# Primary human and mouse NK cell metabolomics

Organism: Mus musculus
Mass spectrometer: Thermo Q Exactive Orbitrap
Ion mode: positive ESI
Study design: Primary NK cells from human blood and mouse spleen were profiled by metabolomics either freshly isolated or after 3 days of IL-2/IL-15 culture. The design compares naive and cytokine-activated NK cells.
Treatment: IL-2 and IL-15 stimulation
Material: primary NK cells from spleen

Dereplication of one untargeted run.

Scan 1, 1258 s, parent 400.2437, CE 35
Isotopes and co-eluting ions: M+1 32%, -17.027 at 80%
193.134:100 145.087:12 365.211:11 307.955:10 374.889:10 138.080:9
Unknown.

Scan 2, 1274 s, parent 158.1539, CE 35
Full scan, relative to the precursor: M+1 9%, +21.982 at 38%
158.154:100[precursor] 58.066:30[C3H8N+] 98.097:21[C6H12N+ (loss of C3H8O)] 56.043:16
Ion formula C9H20NO+; adduct and structure open. Confidence 0.95.
Chance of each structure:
- 0.17 2,2,6,6-Tetramethyl-4-piperidinol, CC1(C)CC(O)CC(C)(C)N1 as [M+H]+
- 0.07 1-(1,1-dimethylpiperidin-1-ium-2-yl)ethanol, CC(O)C1CCCC[N+]1(C)C as [M]+
- 0.04 1-(1,2-dimethylpyrrolidin-2-yl)propan-2-ol, CC(O)CC1(C)CCCN1C as [M+H]+
- 0.04 N-Methylsedridine, CC(O)CC1CCCCN1C as [M+H]+
- 0.68 other

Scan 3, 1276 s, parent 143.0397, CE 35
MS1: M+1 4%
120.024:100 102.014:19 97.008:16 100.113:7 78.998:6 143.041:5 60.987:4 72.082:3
Not annotated.

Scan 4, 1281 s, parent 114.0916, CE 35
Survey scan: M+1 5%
114.092:100[precursor] 96.081:5[C6H10N+ (loss of H2O)] 79.055:5[C6H7+ (loss of H2O + NH3)] 69.071:3[C5H9+ (loss of CH3NO)] 97.066:2[C6H9O+ (loss of NH3)] 71.030:2 73.908:1
Ion formula C6H12NO+; adduct and structure open. Confidence 1.00.

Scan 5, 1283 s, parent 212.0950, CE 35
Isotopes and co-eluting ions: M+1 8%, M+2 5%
212.095:100[precursor] 90.092:15[C4H12NO+] 123.011:9[C3H7O3S+ (loss of C4H11NO)] 72.082:5[C4H10N+] 168.069:4[C5H14NO3S+ (loss of C2H4O)] 58.066:1[C3H8N+]
Ion formula C7H18NO4S+; adduct and structure open. Confidence 1.00.
Chance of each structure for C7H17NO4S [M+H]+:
- 0.30 C[N+](C)(CCO)CCCS(=O)(=O)[O-]
- 0.70 other

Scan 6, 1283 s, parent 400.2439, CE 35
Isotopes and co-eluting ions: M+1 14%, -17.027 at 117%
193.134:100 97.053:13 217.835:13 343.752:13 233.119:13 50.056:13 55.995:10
No confident match or formula.

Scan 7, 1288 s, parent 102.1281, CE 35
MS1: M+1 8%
102.128:100[precursor] 60.082:18[C3H10N+ (loss of C3H6)] 58.066:15[C3H8N+ (loss of C3H8)] 74.061:14 74.097:11[C4H12N+ (loss of C2H4)] 54.020:7 75.073:6 55.055:5[C4H7+ (loss of C2H9N)] 50.923:4
Ion formula C6H16N+; adduct and structure open. Likely class: Organonitrogen compounds. Confidence 1.00.

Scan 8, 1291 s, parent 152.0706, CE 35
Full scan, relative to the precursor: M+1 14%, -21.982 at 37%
152.071:100[precursor] 124.076:36[C7H10NO+ (loss of CO)] 134.097:17 73.066:13 110.061:7[C6H8NO+ (loss of C2H2O)] 59.050:6[C3H7O+ (loss of C5H3NO)]
Ion formula C8H10NO2+; adduct and structure open. Confidence 1.00.
Chance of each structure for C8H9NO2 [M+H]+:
- 0.13 Acetaminophen, CC(=O)Nc1ccc(O)cc1
- 0.87 other

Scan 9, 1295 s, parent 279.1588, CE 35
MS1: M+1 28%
149.024:100[C8H5O3+] 162.980:4 100.892:4 53.955:3
Ion formula C16H23O4+; adduct and structure open. Confidence 0.92.
Chance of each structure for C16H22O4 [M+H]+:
- 0.30 Dibutyl phthalate, CCCCOC(=O)c1ccccc1C(=O)OCCCC
- 0.06 Diisobutyl phthalate, CC(C)COC(=O)c1ccccc1C(=O)OCC(C)C
- 0.05 Octyl hydrogen phthalate, CCCCCCCCOC(=O)c1ccccc1C(=O)O
- 0.59 other

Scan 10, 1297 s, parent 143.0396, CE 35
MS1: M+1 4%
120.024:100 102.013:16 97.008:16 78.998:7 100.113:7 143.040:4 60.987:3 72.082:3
Not annotated.

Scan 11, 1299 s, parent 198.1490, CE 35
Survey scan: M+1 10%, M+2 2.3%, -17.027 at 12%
123.081:100[C8H11O+ (loss of C3H9NO)] 174.985:35 198.149:25[precursor] 122.097:19[C8H12N+ (loss of C3H8O2)] 121.102:14[C9H13+ (loss of C2H7NO2)] 181.123:11[C11H17O2+ (loss of NH3)] 101.060:9[C5H9O2+ (loss of C6H11N)] 180.139:7[C11H18NO+ (loss of H2O)] 156.975:6 98.097:6[C6H12N+] 100.077:5[C5H10NO+ (loss of C6H10O)] 141.092:5[C8H13O2+ (loss of C3H7N)] 175.000:5 127.058:4 53.937:3
Ion formula C11H20NO2+; adduct and structure open. Confidence 0.99.

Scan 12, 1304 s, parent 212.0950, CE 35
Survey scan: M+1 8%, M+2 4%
212.095:100[precursor] 90.092:14[C4H12NO+] 123.011:10[C3H7O3S+ (loss of C4H11NO)] 72.081:5[C4H10N+] 168.069:4[C5H14NO3S+ (loss of C2H4O)] 59.050:1[C3H7O+] 58.066:1[C3H8N+]
Ion formula C7H18NO4S+; adduct and structure open. Likely class: Organic sulfonic acids and derivatives. Confidence 1.00.

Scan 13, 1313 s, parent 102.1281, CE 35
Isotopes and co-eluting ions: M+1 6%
102.128:100[precursor] 60.082:25[C3H10N+ (loss of C3H6)] 74.061:16 58.066:11[C3H8N+ (loss of C3H8)] 81.026:9 75.034:7
Ion formula C6H16N+; adduct and structure open. Confidence 0.94.

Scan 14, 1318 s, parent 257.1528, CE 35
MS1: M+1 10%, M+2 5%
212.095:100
Unassigned.

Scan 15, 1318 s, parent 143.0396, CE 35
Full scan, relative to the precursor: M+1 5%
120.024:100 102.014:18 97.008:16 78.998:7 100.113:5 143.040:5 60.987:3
Unassigned.

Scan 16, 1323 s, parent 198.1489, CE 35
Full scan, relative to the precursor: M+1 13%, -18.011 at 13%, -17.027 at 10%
123.081:100[C8H11O+ (loss of C3H9NO)] 174.985:57 198.149:37[precursor] 122.097:22[C8H12N+ (loss of C3H8O2)] 101.061:15[C5H9O2+ (loss of C6H11N)] 141.092:13[C8H13O2+ (loss of C3H7N)] 121.102:12[C9H13+ (loss of C2H7NO2)] 100.077:10[C5H10NO+ (loss of C6H10O)] 180.140:10[C11H18NO+ (loss of H2O)] 181.123:10[C11H17O2+ (loss of NH3)] 98.098:9[C6H12N+] 156.975:5 186.178:4 174.961:4 64.889:4
Ion formula C11H20NO2+; adduct and structure open. Confidence 0.99.

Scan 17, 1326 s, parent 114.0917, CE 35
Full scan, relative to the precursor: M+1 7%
114.092:100[precursor] 96.081:6[C6H10N+ (loss of H2O)] 79.055:6[C6H7+ (loss of H2O + NH3)] 69.071:5[C5H9+ (loss of CH3NO)] 107.885:2 112.078:1
Likely formula C6H11NO ([M+H]+, ion C6H12NO+). Confidence 0.86.
Chance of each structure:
- 0.48 Caprolactam, OC1=NCCCCC1 as [M+H]+
- 0.14 Cyclohexanone oxime, ON=C1CCCCC1 as [M+H]+
- 0.14 Aminocaproic acid, NCCCCCC(=O)O as [M+H-H2O]+
- 0.24 other

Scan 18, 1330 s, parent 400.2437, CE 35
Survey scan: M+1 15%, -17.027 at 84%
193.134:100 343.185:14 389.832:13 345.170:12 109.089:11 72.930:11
No confident match or formula.
